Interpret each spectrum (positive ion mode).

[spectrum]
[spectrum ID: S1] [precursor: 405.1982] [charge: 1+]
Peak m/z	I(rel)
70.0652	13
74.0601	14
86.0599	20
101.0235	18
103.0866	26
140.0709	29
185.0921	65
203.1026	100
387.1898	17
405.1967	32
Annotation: Composition C16H29N4O8+; not identified further. RT 2.8 min.
Peak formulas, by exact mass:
70.0652 C4H8N+
74.0601 C3H8NO+
86.0599 C4H8NO+
101.0235 C4H5O3+
103.0866 C4H11N2O+
140.0709 C7H10NO2+
185.0921 C8H13N2O3+
203.1026 C8H15N2O4+
405.1967 precursor

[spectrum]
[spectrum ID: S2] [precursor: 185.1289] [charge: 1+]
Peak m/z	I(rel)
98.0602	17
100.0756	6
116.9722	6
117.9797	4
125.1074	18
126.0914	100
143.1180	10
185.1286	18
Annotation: Composition C9H17N2O2+; not identified further. Likely class: Pyrrolidines. May be an in-source fragment. RT 2.7 min.
Peak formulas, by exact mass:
98.0602 C5H8NO+ (loss of C4H9NO)
100.0756 C5H10NO+ (loss of C4H7NO)
125.1074 C7H13N2+ (loss of C2H4O2)
126.0914 C7H12NO+ (loss of C2H5NO)
143.1180 C7H15N2O+ (loss of C2H2O)
185.1286 precursor

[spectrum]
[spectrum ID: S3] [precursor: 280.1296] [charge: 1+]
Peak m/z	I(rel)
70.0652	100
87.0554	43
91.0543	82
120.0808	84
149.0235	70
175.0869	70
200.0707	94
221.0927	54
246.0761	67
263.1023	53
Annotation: Tentative: asparaginyl-phenylalanine (C13H17N3O4, [M+H]+), NC(=O)CC(N)C(=O)NC(Cc1ccccc1)C(=O)O, or a close isomer. Compound class: Organic acids and derivatives > Carboxylic acids and derivatives. RT 2.8 min.
Peak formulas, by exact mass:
70.0652 C4H8N+
87.0554 C3H7N2O+
91.0543 C7H7+
120.0808 C8H10N+
149.0235 C8H5O3+
175.0869 C10H11N2O+
200.0707 C12H10NO2+ (loss of CH8N2O2)
221.0927 C11H13N2O3+ (loss of C2H5NO)
263.1023 C13H15N2O4+ (loss of NH3)

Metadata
Organism: Homo sapiens
MS platform: Q Exactive
Treatment: before Trikafta
Clinical group: cystic fibrosis
Title: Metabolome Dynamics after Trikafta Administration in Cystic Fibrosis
